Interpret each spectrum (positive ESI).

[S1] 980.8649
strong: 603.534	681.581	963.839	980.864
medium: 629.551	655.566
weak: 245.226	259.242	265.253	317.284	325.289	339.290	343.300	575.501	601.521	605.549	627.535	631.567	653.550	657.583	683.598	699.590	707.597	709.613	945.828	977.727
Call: Lipid: TG 60:6 (C63H110O6, [M+NH4]+). Retention 10.8 min.
Peak formulas, by exact mass: 245.226 C18H29+; 265.253 C18H33O+; 317.284 C22H37O+; 325.289 C24H37+; 339.290 C21H39O3+; 343.300 C24H39O+; 575.501 C37H67O4+; 601.521 C39H69O4+; 603.534 C39H71O4+; 627.535 C41H71O4+; 629.551 C41H73O4+; 631.567 C41H75O4+; 653.550 C43H73O4+; 655.566 C43H75O4+; 657.583 C43H77O4+; 681.581 C45H77O4+; 683.598 C45H79O4+; 707.597 C47H79O4+; 709.613 C47H81O4+; 945.828 C63H109O5+ (H2O + NH3 lost); 963.839 C63H111O6+ (NH3 lost); 980.864 C63H114NO6+ (precursor)

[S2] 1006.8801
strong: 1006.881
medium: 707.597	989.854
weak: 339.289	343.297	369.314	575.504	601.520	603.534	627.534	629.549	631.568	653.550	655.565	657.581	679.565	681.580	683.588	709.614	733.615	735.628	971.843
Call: [M+NH4]+ of TG 62:7, C65H112O6 (rule-based lipid annotation). Sum composition; the individual chains are not resolved. Retention 10.8 min.
Peak formulas, by exact mass: 339.289 C21H39O3+; 601.520 C39H69O4+; 603.534 C39H71O4+; 627.534 C41H71O4+; 629.549 C41H73O4+; 655.565 C43H75O4+; 657.581 C43H77O4+; 679.565 C45H75O4+; 681.580 C45H77O4+; 707.597 C47H79O4+; 709.614 C47H81O4+; 735.628 C49H83O4+; 971.843 C65H111O5+ (H2O + NH3 lost); 989.854 C65H113O6+ (NH3 lost); 1006.881 C65H116NO6+ (precursor)

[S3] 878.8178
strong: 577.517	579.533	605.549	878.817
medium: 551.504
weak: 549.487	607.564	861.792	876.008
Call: Level 3: TG 52:1 | C55H104O6 | [M+NH4]+. Retention 10.8 min.
Peak formulas, by exact mass: 551.504 C35H67O4+; 577.517 C37H69O4+; 579.533 C37H71O4+; 605.549 C39H73O4+; 607.564 C39H75O4+; 861.792 C55H105O6+ (NH3 lost); 878.817 C55H108NO6+ (precursor)

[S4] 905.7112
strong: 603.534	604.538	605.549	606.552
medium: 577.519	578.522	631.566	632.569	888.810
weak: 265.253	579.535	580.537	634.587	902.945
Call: Unknown. Retention 10.8 min.

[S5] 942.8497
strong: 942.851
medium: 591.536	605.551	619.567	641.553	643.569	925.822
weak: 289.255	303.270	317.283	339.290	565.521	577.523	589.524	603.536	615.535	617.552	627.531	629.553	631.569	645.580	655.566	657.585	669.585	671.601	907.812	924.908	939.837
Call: Lipid: TG 57:4 (C60H108O6, [M+NH4]+). Retention 10.8 min.
Peak formulas, by exact mass: 317.283 C22H37O+; 339.290 C21H39O3+; 565.521 C36H69O4+; 591.536 C38H71O4+; 603.536 C39H71O4+; 605.551 C39H73O4+; 615.535 C40H71O4+; 617.552 C40H73O4+; 619.567 C40H75O4+; 627.531 C41H71O4+; 629.553 C41H73O4+; 631.569 C41H75O4+; 641.553 C42H73O4+; 643.569 C42H75O4+; 645.580 C42H77O4+; 655.566 C43H75O4+; 657.585 C43H77O4+; 669.585 C44H77O4+; 907.812 C60H107O5+ (H2O + NH3 lost); 925.822 C60H109O6+ (NH3 lost); 942.851 C60H112NO6+ (precursor)

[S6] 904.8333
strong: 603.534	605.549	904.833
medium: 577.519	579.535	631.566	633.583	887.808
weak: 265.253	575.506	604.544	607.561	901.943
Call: [M+NH4]+ of TG 54:2, C57H106O6 (rule-based lipid annotation). Retention 10.8 min.
Peak formulas, by exact mass: 265.253 C18H33O+; 575.506 C37H67O4+; 577.519 C37H69O4+; 579.535 C37H71O4+; 603.534 C39H71O4+; 605.549 C39H73O4+; 631.566 C41H75O4+; 633.583 C41H77O4+; 887.808 C57H107O6+ (NH3 lost); 904.833 C57H110NO6+ (precursor)

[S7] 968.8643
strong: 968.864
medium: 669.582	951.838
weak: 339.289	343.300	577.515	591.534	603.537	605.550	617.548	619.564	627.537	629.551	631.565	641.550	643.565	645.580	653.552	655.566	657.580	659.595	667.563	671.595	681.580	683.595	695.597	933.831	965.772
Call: [M+NH4]+ of TG 59:5, C62H110O6 (rule-based lipid annotation). Retention 10.9 min.
Peak formulas, by exact mass: 339.289 C21H39O3+; 343.300 C24H39O+; 591.534 C38H71O4+; 603.537 C39H71O4+; 605.550 C39H73O4+; 617.548 C40H73O4+; 619.564 C40H75O4+; 627.537 C41H71O4+; 629.551 C41H73O4+; 631.565 C41H75O4+; 641.550 C42H73O4+; 643.565 C42H75O4+; 645.580 C42H77O4+; 653.552 C43H73O4+; 655.566 C43H75O4+; 657.580 C43H77O4+; 659.595 C43H79O4+; 667.563 C44H75O4+; 669.582 C44H77O4+; 671.595 C44H79O4+; 681.580 C45H77O4+; 683.595 C45H79O4+; 695.597 C46H79O4+; 951.838 C62H111O6+ (NH3 lost); 968.864 C62H114NO6+ (precursor)

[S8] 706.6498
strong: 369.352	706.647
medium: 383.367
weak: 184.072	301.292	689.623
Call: [M+NH4]+ of CE 21:3, C48H80O2 (rule-based lipid annotation). Retention 10.9 min.
Peak formulas, by exact mass: 369.352 C27H45+; 383.367 C28H47+; 689.623 C48H81O2+ (NH3 lost); 706.647 C48H84NO2+ (precursor)

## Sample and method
Organism or sample type: Homo sapiens
Genotype: TM6SF2 wild type overexpression
Method: positive mode QTOF
Treatment: BSA-oleic acid
Material: cells
Strain: HuH-7_Lok
Dose: 200 uM
Time: 24 hours
Medium: delipidated serum DMEM
Project: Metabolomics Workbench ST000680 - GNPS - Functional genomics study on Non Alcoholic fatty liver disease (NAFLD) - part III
